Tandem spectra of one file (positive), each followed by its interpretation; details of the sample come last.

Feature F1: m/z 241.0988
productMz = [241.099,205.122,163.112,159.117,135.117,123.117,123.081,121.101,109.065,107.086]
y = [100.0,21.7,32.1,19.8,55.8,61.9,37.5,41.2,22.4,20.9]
Main product ions: 135.117 C10H15+, 123.117 C9H15+. The ion is C13H18ClO2+. (p = 0.99). tR 8.1 min.

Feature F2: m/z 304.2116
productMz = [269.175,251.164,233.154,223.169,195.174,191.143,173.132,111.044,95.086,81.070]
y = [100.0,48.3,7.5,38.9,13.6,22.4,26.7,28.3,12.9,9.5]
Level 3: related to the [M+NH4]+ ion of 4-Oxododecanedioic acid, O=C(O)CCCCCCCC(=O)CCC(=O)O, with +C3H6 (+42.0470 Da). 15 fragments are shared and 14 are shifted. Formula C15H26O5, [M+NH4]+. The link is tentative. tR 8.1 min.

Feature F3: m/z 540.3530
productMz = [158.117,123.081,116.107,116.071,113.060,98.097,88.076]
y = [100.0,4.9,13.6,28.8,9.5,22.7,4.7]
Main product ions: 158.117 C8H16NO2+, 116.071 C5H10NO2+, 98.097 C6H12N+. The ion is C29H50NO8+. Class: Organooxygen compounds. (p = 1.00). tR 8.1 min.

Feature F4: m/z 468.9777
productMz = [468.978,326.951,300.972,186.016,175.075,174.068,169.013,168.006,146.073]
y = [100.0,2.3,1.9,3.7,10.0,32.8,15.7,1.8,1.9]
Unassigned. tR 8.1 min.

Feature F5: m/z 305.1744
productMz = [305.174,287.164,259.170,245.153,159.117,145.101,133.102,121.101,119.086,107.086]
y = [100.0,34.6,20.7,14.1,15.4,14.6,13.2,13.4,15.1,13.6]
No confident match or formula. tR 8.3 min.

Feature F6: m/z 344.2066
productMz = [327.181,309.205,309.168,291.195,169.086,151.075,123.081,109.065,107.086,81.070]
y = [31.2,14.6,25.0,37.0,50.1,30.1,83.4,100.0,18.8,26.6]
Peaks explained: 327.181 C17H27O6+, 169.086 C9H13O3+, 151.075 C9H11O2+, 109.065 C7H9O+, 107.086 C8H11+, 81.070 C6H9+. C17H30NO6+; most likely C17H26O6 as [M+NH4]+. No structure assigned. (p = 0.88). tR 8.3 min.

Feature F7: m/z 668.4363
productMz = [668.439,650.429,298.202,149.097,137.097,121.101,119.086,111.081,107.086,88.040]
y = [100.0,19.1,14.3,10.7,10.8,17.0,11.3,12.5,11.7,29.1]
Fragment formulas: 650.429 C36H60NO9+, 298.202 C16H28NO4+, 88.040 C3H6NO2+. The ion is C36H62NO10+. (p = 0.99). tR 8.4 min.

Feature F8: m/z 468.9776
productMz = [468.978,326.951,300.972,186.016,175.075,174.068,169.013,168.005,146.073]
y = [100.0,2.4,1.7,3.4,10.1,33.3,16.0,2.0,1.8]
No annotation. tR 8.4 min.

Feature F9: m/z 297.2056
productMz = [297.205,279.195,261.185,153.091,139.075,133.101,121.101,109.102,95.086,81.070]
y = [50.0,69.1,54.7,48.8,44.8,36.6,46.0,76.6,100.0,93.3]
Fragments: 109.102 C8H13+, 95.086 C7H11+, 81.070 C6H9+. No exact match. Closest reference: FA 18:2;O3 ([M+H-H2O]+ 311.2217), shifted by -14.0157 (-CH2). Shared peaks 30, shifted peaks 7. Ion formula C17H29O4+. The link is tentative. tR 8.6 min.

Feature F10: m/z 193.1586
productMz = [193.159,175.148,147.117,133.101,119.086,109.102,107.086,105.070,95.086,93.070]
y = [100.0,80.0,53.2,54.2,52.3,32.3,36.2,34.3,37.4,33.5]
Assigned ions: 175.148 C13H19+, 147.117 C11H15+, 133.101 C10H13+. The ion is C13H21O+. (p = 1.00). tR 8.6 min.

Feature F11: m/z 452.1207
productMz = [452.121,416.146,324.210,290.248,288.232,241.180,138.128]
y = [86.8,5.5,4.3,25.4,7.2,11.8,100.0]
Unassigned. tR 8.6 min.

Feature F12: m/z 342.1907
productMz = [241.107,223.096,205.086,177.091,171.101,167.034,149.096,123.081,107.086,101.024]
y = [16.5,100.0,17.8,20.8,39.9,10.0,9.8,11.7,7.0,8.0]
Fragment formulas: 241.107 C12H17O5+, 223.096 C12H15O4+, 177.091 C11H13O2+, 171.101 C9H15O3+. C17H28NO6+; most likely C17H24O6 as [M+NH4]+. No structure assigned. (p = 0.90). tR 8.8 min.

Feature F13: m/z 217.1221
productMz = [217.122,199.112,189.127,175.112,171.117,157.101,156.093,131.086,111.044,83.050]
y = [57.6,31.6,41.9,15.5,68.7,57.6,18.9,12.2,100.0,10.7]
Peaks explained: 199.112 C14H15O+, 189.127 C13H17O+, 175.112 C12H15O+, 171.117 C13H15+, 157.101 C12H13+, 111.044 C6H7O2+. The ion is C14H17O2+. (p = 1.00). tR 8.9 min.

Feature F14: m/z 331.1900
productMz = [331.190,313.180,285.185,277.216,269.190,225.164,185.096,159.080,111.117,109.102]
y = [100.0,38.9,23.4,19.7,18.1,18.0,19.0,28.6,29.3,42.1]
Peaks explained: 313.180 C20H25O3+, 109.102 C8H13+. The ion is C20H27O4+. (p = 1.00). tR 8.9 min.

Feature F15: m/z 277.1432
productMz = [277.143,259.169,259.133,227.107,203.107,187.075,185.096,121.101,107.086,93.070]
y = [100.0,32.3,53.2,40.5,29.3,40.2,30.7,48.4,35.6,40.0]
Peaks explained: 259.133 C16H19O3+, 227.107 C15H15O2+. The ion is C16H21O4+. (p = 0.99). tR 9.1 min.

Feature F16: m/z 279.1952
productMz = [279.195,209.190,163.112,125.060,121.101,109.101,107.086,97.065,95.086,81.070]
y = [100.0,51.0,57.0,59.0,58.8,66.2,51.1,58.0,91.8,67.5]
Fragments: 125.060 C7H9O2+, 109.101 C8H13+, 95.086 C7H11+, 81.070 C6H9+. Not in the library, but it fragments like b-Caryophyllene oxide (C=C1CCC2OC2(C)CCC2C1CC2(C)C) offset by +58.0055 = +C2H2O2. 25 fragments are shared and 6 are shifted. So [M+H]+ of C17H26O3. The formula is firmer than the structure. tR 9.1 min.

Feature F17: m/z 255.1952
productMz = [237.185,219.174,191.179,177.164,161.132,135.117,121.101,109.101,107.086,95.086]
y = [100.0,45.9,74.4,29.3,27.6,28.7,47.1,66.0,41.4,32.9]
Assigned ions: 237.185 C15H25O2+, 219.174 C15H23O+, 191.179 C14H23+, 109.101 C8H13+, 107.086 C8H11+, 95.086 C7H11+. The ion is C15H27O3+. (p = 1.00). tR 9.2 min.

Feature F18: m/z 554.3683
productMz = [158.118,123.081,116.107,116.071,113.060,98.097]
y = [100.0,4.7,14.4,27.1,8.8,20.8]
The ion is C30H52NO8+. Class: Organooxygen compounds. (p = 0.98). tR 9.3 min.

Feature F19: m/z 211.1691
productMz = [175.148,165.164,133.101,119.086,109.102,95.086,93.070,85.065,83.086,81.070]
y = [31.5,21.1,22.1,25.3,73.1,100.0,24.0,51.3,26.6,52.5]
Fragments: 109.102 C8H13+, 95.086 C7H11+, 85.065 C5H9O+, 81.070 C6H9+. The ion is C13H23O2+. (p = 1.00). tR 9.3 min.

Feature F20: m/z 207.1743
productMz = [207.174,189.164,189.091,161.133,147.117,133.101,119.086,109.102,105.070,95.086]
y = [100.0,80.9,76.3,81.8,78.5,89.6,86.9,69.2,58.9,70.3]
The ion is C14H23O+. (p = 1.00). tR 9.3 min.

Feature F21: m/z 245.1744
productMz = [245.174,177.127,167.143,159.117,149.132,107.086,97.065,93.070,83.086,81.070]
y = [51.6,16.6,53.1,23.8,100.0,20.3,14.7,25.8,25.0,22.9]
Fragments: 167.143 C11H19O+, 159.117 C12H15+, 149.132 C11H17+, 93.070 C7H9+, 83.086 C6H11+, 81.070 C6H9+. C13H25O4+; most likely C13H24O4 as [M+H]+. No structure assigned. (p = 0.98). tR 9.5 min.
Candidates for C13H24O4 [M+H]+, with the chance of each: 12-methoxy-12-oxododecanoic acid, COC(=O)CCCCCCCCCCC(=O)O (8%); Brassylic acid, O=C(O)CCCCCCCCCCCC(=O)O (3%); none of these (89%)

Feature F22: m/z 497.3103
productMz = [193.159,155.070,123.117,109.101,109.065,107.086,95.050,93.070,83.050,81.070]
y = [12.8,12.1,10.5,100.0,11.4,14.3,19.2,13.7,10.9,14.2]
Fragment formulas: 193.159 C13H21O+, 109.101 C8H13+, 107.086 C8H11+, 95.050 C6H7O+, 93.070 C7H9+, 81.070 C6H9+. The ion is C27H45O8+. (p = 0.98). tR 9.6 min.

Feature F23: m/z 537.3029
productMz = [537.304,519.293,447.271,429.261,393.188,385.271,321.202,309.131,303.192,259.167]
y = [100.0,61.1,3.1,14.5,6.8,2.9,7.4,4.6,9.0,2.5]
Fragment formulas: 519.293 C27H44NaO8+, 309.131 C14H22NaO6+, 259.167 C15H24NaO2+. C27H46NaO9+; most likely C27H46O9 as [M+Na]+. No structure assigned. (p = 0.98). tR 9.6 min.

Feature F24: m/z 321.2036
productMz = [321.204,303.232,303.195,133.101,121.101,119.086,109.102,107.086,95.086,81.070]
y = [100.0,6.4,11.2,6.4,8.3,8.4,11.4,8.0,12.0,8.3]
The ion is C17H30NaO4+. This ion alone may not settle the call. (p = 0.93). tR 9.6 min.

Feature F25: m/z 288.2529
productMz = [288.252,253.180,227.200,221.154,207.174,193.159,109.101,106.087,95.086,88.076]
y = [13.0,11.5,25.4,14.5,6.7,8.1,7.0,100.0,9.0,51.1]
Fragments: 106.087 C4H12NO2+, 88.076 C4H10NO+. Tentative: Lauryl diethanolamide (C16H33NO3, [M+H]+), CCCCCCCCCCCC(=O)N(CCO)CCO, or a close isomer. Branching and double-bond position are not determined by this spectrum. Compound class: Lipids and lipid-like molecules > Fatty Acyls. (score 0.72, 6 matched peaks). tR 9.7 min.

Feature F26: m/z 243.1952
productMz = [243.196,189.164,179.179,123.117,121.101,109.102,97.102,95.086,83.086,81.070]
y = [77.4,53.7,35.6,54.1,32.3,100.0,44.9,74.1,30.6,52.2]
Fragments: 109.102 C8H13+, 95.086 C7H11+. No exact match. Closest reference: Brassylic acid, O=C(O)CCCCCCCCCCCC(=O)O ([M+H-H2O]+ 227.1642), shifted by +16.0313 (+CH4). (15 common, 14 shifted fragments) Ion formula C14H27O3+. The scaffold is a hypothesis. tR 9.7 min.

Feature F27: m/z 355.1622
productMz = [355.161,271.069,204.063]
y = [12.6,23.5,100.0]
Best structure, with high confidence: Isoxaben, CCC(C)(CC)c1cc(NC(=O)c2c(OC)cccc2OC)on1 (C18H24N2O4, [M+Na]+). Class: Benzene and substituted derivatives. (p = 0.93). tR 9.7 min.
Candidates for C18H24N2O4 [M+Na]+, with the chance of each: Isoxaben, CCC(C)(CC)c1cc(NC(=O)c2c(OC)cccc2OC)on1 (93%); none of these (7%)

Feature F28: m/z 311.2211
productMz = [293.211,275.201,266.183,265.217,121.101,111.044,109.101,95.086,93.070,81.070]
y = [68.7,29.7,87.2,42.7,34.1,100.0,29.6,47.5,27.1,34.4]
Main product ions: 293.211 C18H29O3+, 111.044 C6H7O2+, 95.086 C7H11+. The ion is C18H31O4+. (p = 0.99). tR 9.7 min.

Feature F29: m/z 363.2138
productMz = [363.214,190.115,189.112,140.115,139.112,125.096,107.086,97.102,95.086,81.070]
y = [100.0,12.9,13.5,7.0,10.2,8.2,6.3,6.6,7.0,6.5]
The ion is C19H32NaO5+. This ion alone may not settle the call. (p = 0.95). tR 9.8 min.

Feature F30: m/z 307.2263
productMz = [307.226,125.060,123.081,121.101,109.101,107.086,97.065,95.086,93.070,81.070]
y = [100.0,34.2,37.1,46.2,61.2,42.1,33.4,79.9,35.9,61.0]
Unknown. tR 9.8 min.

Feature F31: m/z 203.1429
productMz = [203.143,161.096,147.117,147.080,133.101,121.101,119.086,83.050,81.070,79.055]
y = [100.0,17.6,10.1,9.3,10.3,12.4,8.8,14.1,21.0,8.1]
Main product ions: 161.096 C11H13O+, 81.070 C6H9+. The ion is C14H19O+. (p = 1.00). tR 9.9 min.

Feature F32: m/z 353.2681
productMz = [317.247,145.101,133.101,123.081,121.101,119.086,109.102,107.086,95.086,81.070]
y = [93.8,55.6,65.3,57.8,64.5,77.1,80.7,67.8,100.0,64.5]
Peaks explained: 317.247 C21H33O2+, 95.086 C7H11+. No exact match. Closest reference: FA 18:2;O3 ([M+H-H2O]+ 311.2217), shifted by +42.0470 (+C3H6). (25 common, 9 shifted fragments) Ion formula C21H37O4+. Treat the relationship as a lead only. tR 9.9 min.

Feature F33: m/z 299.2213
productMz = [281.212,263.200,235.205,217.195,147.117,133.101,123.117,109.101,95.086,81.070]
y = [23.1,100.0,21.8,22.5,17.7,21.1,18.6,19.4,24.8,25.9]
Fragment formulas: 281.212 C17H29O3+, 263.200 C17H27O2+, 235.205 C16H27O+, 217.195 C16H25+, 95.086 C7H11+, 81.070 C6H9+. The ion is C17H31O4+. (p = 1.00). tR 9.9 min.

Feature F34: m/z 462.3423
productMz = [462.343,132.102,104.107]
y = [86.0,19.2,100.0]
Peaks explained: 132.102 C6H14NO2+, 104.107 C5H14NO+. The ion is C24H48NO7+. (p = 0.90). tR 10.0 min.

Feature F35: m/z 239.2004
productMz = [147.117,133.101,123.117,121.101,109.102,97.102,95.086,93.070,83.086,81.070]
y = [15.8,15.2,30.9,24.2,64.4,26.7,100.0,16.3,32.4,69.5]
Fragment formulas: 109.102 C8H13+, 95.086 C7H11+, 81.070 C6H9+. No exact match. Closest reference: FA 20:3 ([M+H]+ 307.2632), shifted by -68.0626 (-C5H8). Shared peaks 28, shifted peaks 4. Likely C15H26O2, observed as [M+H]+. The formula is firmer than the structure. tR 10.0 min.

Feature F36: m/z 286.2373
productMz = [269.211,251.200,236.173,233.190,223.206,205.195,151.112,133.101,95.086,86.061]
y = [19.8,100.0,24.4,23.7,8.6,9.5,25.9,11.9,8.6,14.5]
Fragment formulas: 251.200 C16H27O2+, 233.190 C16H25O+, 223.206 C15H27O+, 205.195 C15H25+, 151.112 C10H15O+, 133.101 C10H13+. C16H32NO3+; most likely C16H28O3 as [M+NH4]+. No structure assigned. (p = 0.94). tR 10.1 min.

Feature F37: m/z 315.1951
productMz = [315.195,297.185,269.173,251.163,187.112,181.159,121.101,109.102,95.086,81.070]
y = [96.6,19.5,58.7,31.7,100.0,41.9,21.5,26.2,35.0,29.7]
Assigned ions: 187.112 C13H15O+, 181.159 C12H21O+, 95.086 C7H11+. The ion is C20H27O3+. (p = 0.99). tR 10.1 min.

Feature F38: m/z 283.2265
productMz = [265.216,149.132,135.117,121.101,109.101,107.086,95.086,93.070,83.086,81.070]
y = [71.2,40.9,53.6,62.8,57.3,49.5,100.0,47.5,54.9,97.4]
Fragment formulas: 265.216 C17H29O2+, 95.086 C7H11+, 81.070 C6H9+. The ion is C17H31O3+. (p = 0.99). tR 10.2 min.

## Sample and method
Source given for the study: environmental samples
Instrument: Q Exactive
Storage ph: 2
Material: seawater extracted on PPL resin
Treatment: xenobiotic mix spike
Dose: 100 ng
Setting: coastal seawater pier
Time: 20 h
Project: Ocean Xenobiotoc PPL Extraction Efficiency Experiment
Keywords: DOM, Xenobiotics, PPL Solid Phase Extraction, Extraction Efficiency, Non-Targeted Screening
